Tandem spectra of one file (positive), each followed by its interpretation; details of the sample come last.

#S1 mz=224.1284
123.0809 4 C8H11O+
148.0761 21 C9H10NO+ (loss of C3H8O2)
149.0238 3
151.0632 8 C8H9NO2+•
152.0711 5 C8H10NO2+ (loss of C4H8O)
153.0037 1
165.0916 2
166.0867 44 C9H12NO2+ (loss of C3H6O)
167.0903 2
167.9940 7
171.0143 3
209.1053 8 C11H15NO3+•
224.1287 100 C12H18NO3+ (precursor)
Composition C12H18NO3+; not identified further. Likely class: Benzene and substituted derivatives. (p = 1.00). tR 14.6 min.

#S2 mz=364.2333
55.0552 20 C4H7+
57.0345 23 C3H5O+
57.0709 21 C4H9+
59.0500 22 C3H7O+
67.0550 18 C5H7+
69.0707 20 C5H9+
71.0498 14 C4H7O+
93.0705 17 C7H9+
95.0863 39 C7H11+
97.0656 100 C6H9O+
99.0448 80 C5H7O2+
99.0810 25 C6H11O+
101.0604 35 C5H9O2+
109.1017 13 C8H13+
111.0811 33 C7H11O+
113.0603 72 C6H9O2+
115.0761 23 C6H11O2+
121.1016 14 C9H13+
123.0810 38 C8H11O+
149.0237 35 C8H5O3+
166.9865 24
197.9505 13
Likely formula C17H30O7 ([M+NH4]+, ion C17H34NO7+). (p = 0.95). tR 15.5 min.

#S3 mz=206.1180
85.0292 13 C4H5O2+
122.0970 100 C8H12N+ (loss of C4H4O2)
123.1004 3
188.1077 4 C12H14NO+ (loss of H2O)
206.1183 37 C12H16NO2+ (precursor)
Composition C12H16NO2+; not identified further. Likely class: Benzene and substituted derivatives. (p = 1.00). tR 17.2 min.

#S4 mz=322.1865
55.0552 48 C4H7+
57.0344 100 C3H5O+
59.0499 30 C3H7O+
67.0551 25 C5H7+
69.0344 46 C4H5O+
71.0501 32 C4H7O+
73.0657 37 C4H9O+
75.0449 22 C3H7O2+
83.0499 37 C5H7O+
83.0859 13 C6H11+
85.0656 34 C5H9O+
93.0708 27 C7H9+
95.0499 16 C6H7O+
95.0863 63 C7H11+
97.0656 50 C6H9O+
99.0447 78 C5H7O2+
101.0602 17 C5H9O2+
111.0811 81 C7H11O+
113.0603 39 C6H9O2+
123.0807 15 C8H11O+
148.0759 42
166.0864 16 C9H12NO2+
Composition C14H28NO7+; not identified further. (p = 0.97). tR 16.2 min.

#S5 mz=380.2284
55.0551 24 C4H7+
57.0344 29 C3H5O+
59.0500 24 C3H7O+
67.0552 11 C5H7+
69.0708 15 C5H9+
71.0500 25 C4H7O+
73.0655 12 C4H9O+
85.0656 11 C5H9O+
95.0861 22 C7H11+
97.0656 100 C6H9O+
99.0448 63 C5H7O2+
99.0811 13 C6H11O+
101.0604 53 C5H9O2+
111.0811 29 C7H11O+
113.0604 45 C6H9O2+
115.0760 17 C6H11O2+
121.1017 12 C9H13+
123.0808 40 C8H11O+
134.0608 21
137.0965 14 C9H13O+
148.0762 68
213.9691 11
Composition C17H34NO8+; not identified further. (p = 0.97). tR 16.3 min.

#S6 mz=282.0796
57.0708 9 C4H9+
71.0501 3
148.0762 11 C9H10NO+
149.0795 3
166.0325 6 C8H8NOS+
184.0434 6 C8H10NO2S+ (loss of C5H6O2)
194.0274 7 C9H8NO2S+ (loss of C4H8O2)
208.0432 31 C10H10NO2S+ (loss of C3H6O2)
222.0591 14 C11H12NO2S+ (loss of C2H4O2)
236.0398 14 C11H10NO3S+ (loss of C2H6O)
236.0746 100 C12H14NO2S+ (loss of CH2O2)
237.0778 7
254.0490 11 C11H12NO4S+ (loss of C2H4)
264.0695 80 C13H14NO3S+ (loss of H2O)
265.0724 7
Composition C13H16NO4S+; not identified further. (p = 0.96). tR 17.4 min.

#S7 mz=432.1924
148.0761 100 C9H10NO+
149.0797 4
161.1078 9 C10H13N2+
178.0501 3
191.0822 6 C10H11N2O2+
281.1291 30 C17H17N2O2+
414.1824 30 C25H24N3O3+ (loss of H2O)
415.1849 5
417.1303 4
Likely formula C25H25N3O4 ([M+H]+, ion C25H26N3O4+). Likely class: Benzene and substituted derivatives. (p = 0.98). tR 13.7 min.

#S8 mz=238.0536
107.0736 3
118.0656 5 C8H8N+
121.1015 5
123.0809 21 C8H11O+
134.0605 100 C8H8NO+
135.0639 4
135.1171 5
137.0967 6
144.0449 5 C9H6NO+ (loss of C2H6O2S)
151.0632 20 C8H9NO2+•
159.1172 4
160.0759 4
161.0839 6
174.9888 13
176.0535 12 C10H10NS+ (loss of CH2O3)
179.1072 9
194.0642 4
220.0433 14 C11H10NO2S+ (loss of H2O)
238.0536 13 C11H12NO3S+ (precursor)
Best ion formula, uncertain: C11H12NO3S+. (p = 0.58). tR 14.7 min.
Chance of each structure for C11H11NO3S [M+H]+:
  8,8-dimethyl-3,5-dioxo-4H-1,4-benzothiazine-7-carbaldehyde, CC1(C)C(C=O)=CC(=O)C2=C1SCC(O)=N2, p=0.10
  other, p=0.90

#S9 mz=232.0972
97.0656 7 C6H9O+
99.0448 10 C5H7O2+
123.0812 4 C8H11O+
132.0813 7 C9H10N+
160.0761 12 C10H10NO+ (loss of C3H4O2)
188.0713 3
204.0661 100 C11H10NO3+ (loss of C2H4)
205.0694 6
232.0974 63 C13H14NO3+ (precursor)
Likely formula C13H13NO3 ([M+H]+, ion C13H14NO3+). (p = 0.85). tR 12.4 min.

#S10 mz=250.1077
108.0815 12 C7H10N+
134.0605 18 C8H8NO+
136.1125 8 C9H14N+
148.0762 6 C9H10NO+
152.0711 76 C8H10NO2+ (loss of C5H6O2)
153.0745 4
160.0762 27 C10H10NO+ (loss of C3H6O3)
180.1025 100 C10H14NO2+ (loss of C3H2O2)
181.1059 5
Composition C13H16NO4+; not identified further. (p = 0.92). tR 17.1 min.

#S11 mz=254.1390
71.0500 3 C4H7O+
148.0762 26 C9H10NO+
151.0632 6
166.0868 76 C9H12NO2+ (loss of C4H8O2)
167.0902 5
236.0204 10
236.1289 86 C13H18NO3+ (loss of H2O)
237.1320 8
254.1394 100 C13H20NO4+ (precursor)
Likely formula C13H19NO4 ([M+H]+, ion C13H20NO4+). (p = 0.92). tR 17.3 min.

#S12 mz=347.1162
134.0605 8 C8H8NO+
148.0761 100 C9H10NO+
149.0796 4
168.0216 10 C8H7ClNO+
178.0502 3
226.0270 11 C10H9ClNO3+
311.1397 15 C18H19N2O3+ (loss of HCl)
347.1168 24 C18H20ClN2O3+ (precursor)
Likely formula C18H19ClN2O3 ([M+H]+, ion C18H20ClN2O3+). (p = 0.97). tR 16.3 min.

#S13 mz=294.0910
101.0607 3
132.0814 5 C9H10N+
160.0760 11 C10H10NO+
170.0971 18 C12H12N+
171.1048 100 C12H13N+•
172.1082 8
174.0919 29 C11H12NO+
175.0993 6
188.0714 3
203.0947 43 C12H13NO2+•
204.0983 3
234.0592 4 C12H12NO2S+ (loss of CH4N2O)
236.0747 25 C12H14NO2S+ (loss of CH2N2O)
279.0679 4
294.0912 31 C13H16N3O3S+ (precursor)
Likely formula C13H15N3O3S ([M+H]+, ion C13H16N3O3S+). Likely class: Naphthalenes. (p = 0.98). tR 12.5 min.
Chance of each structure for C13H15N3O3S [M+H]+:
  CN(C)c1cccc2c(S(=O)(=O)NNC=O)cccc12 (in silico), p=0.13
  other, p=0.87

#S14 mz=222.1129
71.0500 3 C4H7O+
109.1015 1
123.0809 2
134.0605 40 C8H8NO+ (loss of C4H8O2)
135.0642 2
137.0474 2
148.0762 4 C9H10NO+ (loss of C3H6O2)
149.0238 12 C8H5O3+ (loss of C4H11N)
152.0711 21 C8H10NO2+ (loss of C4H6O)
163.1123 2 C11H15O+ (loss of CHNO2)
194.0281 2
207.0896 24 C11H13NO3+•
208.0929 1
222.1131 100 C12H16NO3+ (precursor)
Likely formula C12H15NO3 ([M+H]+, ion C12H16NO3+). (p = 0.96). tR 17.3 min.
Chance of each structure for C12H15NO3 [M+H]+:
  CNc1ccc(C(=O)OCC=CCO)cc1 (in silico), p=0.08
  oxolan-3-yl 4-(methylamino)benzoate, CNc1ccc(C(=O)OC2CCOC2)cc1, p=0.03
  other, p=0.89

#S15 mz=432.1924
148.0761 100 C9H10NO+
149.0796 5
161.1077 8 C10H13N2+
191.0821 6 C10H11N2O2+
281.1291 31 C17H17N2O2+
414.0689 3
414.1820 30
415.1846 4
417.1284 5
Likely formula C25H25N3O4 ([M+H]+, ion C25H26N3O4+). (p = 0.98). tR 14.2 min.

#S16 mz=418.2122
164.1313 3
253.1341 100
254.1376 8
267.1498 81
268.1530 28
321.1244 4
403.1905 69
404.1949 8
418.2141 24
Not annotated. tR 12.7 min.

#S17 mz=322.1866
55.0552 64 C4H7+
57.0345 100 C3H5O+
59.0500 33 C3H7O+
67.0551 29 C5H7+
69.0343 71 C4H5O+
71.0499 33 C4H7O+
73.0658 36 C4H9O+
83.0499 37 C5H7O+
85.0655 38 C5H9O+
93.0707 31 C7H9+
95.0496 20 C6H7O+
95.0863 75 C7H11+
97.0655 48 C6H9O+
99.0448 98 C5H7O2+
101.0601 25 C5H9O2+
111.0811 92 C7H11O+
113.0602 29 C6H9O2+
123.0808 23 C8H11O+
123.1173 33 C9H15+
148.0757 21
213.0547 28
250.1802 28
Composition C14H28NO7+; not identified further. (p = 0.97). tR 15.6 min.

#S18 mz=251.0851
111.0447 3
123.0809 2
170.0967 3 C12H12N+ from *c1cccc2c(N(C)C)cccc12
171.1045 5
178.0503 4
236.0620 67 C11H12N2O2S+•
237.0459 11
237.0660 4
251.0855 100 C12H15N2O2S+ (precursor)
C12H14N2O2S, seen as [M+H]+; assigned to Dansylamide, CN(C)c1cccc2c(S(N)(=O)=O)cccc12. Likely class: Naphthalenes. (p = 0.95). tR 12.1 min.
Chance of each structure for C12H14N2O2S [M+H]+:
  Dansylamide, CN(C)c1cccc2c(S(N)(=O)=O)cccc12, p=0.95
  other, p=0.05

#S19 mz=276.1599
71.0500 48 C4H7O+
122.0970 40 C8H12N+
206.1183 100 C12H16NO2+ (loss of C4H6O)
207.1216 8
Likely formula C16H21NO3 ([M+H]+, ion C16H22NO3+). (p = 0.90). tR 17.2 min.

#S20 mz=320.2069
57.0344 12 C3H5O+
59.0501 13 C3H7O+
81.0708 6 C6H9+
95.0862 17 C7H11+
97.0656 51 C6H9O+
99.0448 19 C5H7O2+
99.0812 52 C6H11O+
101.0604 26 C5H9O2+
107.0735 6
107.0861 6 C8H11+
109.0651 9 C7H9O+
111.0811 9 C7H11O+
113.0603 100 C6H9O2+
115.0759 12 C6H11O2+
121.1016 7 C9H13+
123.0811 31 C8H11O+
125.0604 8 C7H9O2+
127.0759 45 C7H11O2+
139.0757 6 C8H11O2+
139.1120 7 C9H15O+
151.1121 7 C10H15O+
167.1071 7 C10H15O2+
Likely formula C15H26O6 ([M+NH4]+, ion C15H30NO6+). (p = 0.98). tR 11.7 min.
Chance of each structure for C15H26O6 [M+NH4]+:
  CC1(C)OCC(C2OC(C)(C)OC2C2COC(C)(C)O2)O1, p=0.21
  other, p=0.79

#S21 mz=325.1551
71.0500 3 C4H7O+
105.0342 40 C7H5O+
106.0373 2
120.0817 3 C8H10N+
121.1019 2 C9H13+
123.0810 3 C8H11O+
134.0606 1
148.1127 2 C10H14N+
160.0763 9 C10H10NO+
164.0711 43 C9H10NO2+
165.0744 2
169.0868 2 C9H13O3+
192.1025 30 C11H14NO2+
193.1063 2
236.0196 2
325.1556 100 C19H21N2O3+ (precursor)
Composition C19H21N2O3+; not identified further. (p = 0.98). tR 16.7 min.

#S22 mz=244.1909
81.0706 13 C6H9+
83.0863 10 C6H11+
95.0863 8 C7H11+
97.1019 6 C7H13+
107.0862 8 C8H11+
109.0652 5 C7H9O+
111.0810 4 C7H11O+
121.1017 10 C9H13+
123.1174 5 C9H15+
124.1125 4 C8H14N+
139.1122 5 C9H15O+
163.1485 30 C12H19+ (loss of CH7NO3)
167.1073 5 C10H15O2+ (loss of C3H11NO)
169.0863 26
173.1328 10 C13H17+ (loss of H9NO3)
180.1751 54 C12H22N+ (loss of CH2O2 + H2O)
181.1592 15 C12H21O+ (loss of CH5NO2)
198.1860 11 C12H24NO+ (loss of CH2O2)
208.1701 19 C13H22NO+ (loss of 2 H2O)
226.1807 100 C13H24NO2+ (loss of H2O)
227.1284 7
227.1841 8
Likely formula C13H25NO3 ([M+H]+, ion C13H26NO3+). Likely class: Fatty Acyls. (p = 0.96). tR 15.0 min.
Chance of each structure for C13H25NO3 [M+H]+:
  13-amino-13-oxotridecanoic acid, NC(=O)CCCCCCCCCCCC(=O)O (in silico), p=0.21
  other, p=0.79

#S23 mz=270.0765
188.0715 3
210.1160 3
225.1391 3
227.0583 100 C13H9NO3+•
228.0619 9
238.0868 9
239.0936 5
241.0974 6
242.0818 50 C14H12NO3+ (loss of CO)
243.0852 4
254.1055 5
255.1134 32
256.1211 85
270.0767 12 C15H12NO4+ (precursor)
Likely formula C15H11NO4 ([M+H]+, ion C15H12NO4+). (p = 0.95). tR 12.8 min.
Chance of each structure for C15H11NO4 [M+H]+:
  2-methoxy-5-methyl-10H-acridine-1,4,9-trione, COC1=CC(=O)c2[nH]c3c(C)cccc3c(=O)c2C1=O, p=0.15
  other, p=0.85

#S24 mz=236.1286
134.0605 5 C8H8NO+
148.0761 13 C9H10NO+ (loss of C4H8O2)
151.0632 11 C8H9NO2+•
166.0868 100 C9H12NO2+ (loss of C4H6O)
167.0903 5
193.1103 5
236.1288 77 C13H18NO3+ (precursor)
Likely formula C13H17NO3 ([M+H]+, ion C13H18NO3+). (p = 0.76). tR 17.1 min.
Chance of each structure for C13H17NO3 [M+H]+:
  CN(C)c1ccc(C(=O)OCC=CCO)cc1 (in silico), p=0.09
  CC(=O)C(C)OC(=O)c1ccc(N(C)C)cc1 (in silico), p=0.03
  other, p=0.88

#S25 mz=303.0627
59.0500 6 C3H7O+
97.0654 4
121.0892 65 C8H11N+•
122.0924 4
136.0762 12 C8H10NO+
168.0482 100 C8H10NOS+
169.0517 5
171.0810 12 C12H11O+
227.1439 14
229.1231 5
255.0961 5 C15H15N2S+ (loss of OS)
285.1848 4
Likely formula C15H14N2OS2 ([M+H]+, ion C15H15N2OS2+). Likely class: Benzothiazoles. (p = 0.93). tR 14.4 min.
Chance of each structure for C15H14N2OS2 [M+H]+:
  CN(C)c1ccc(S(=O)c2nc3ccccc3s2)cc1 (in silico), p=0.14
  other, p=0.86

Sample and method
Method: hydroxyl derivatization
Run type: blank
Data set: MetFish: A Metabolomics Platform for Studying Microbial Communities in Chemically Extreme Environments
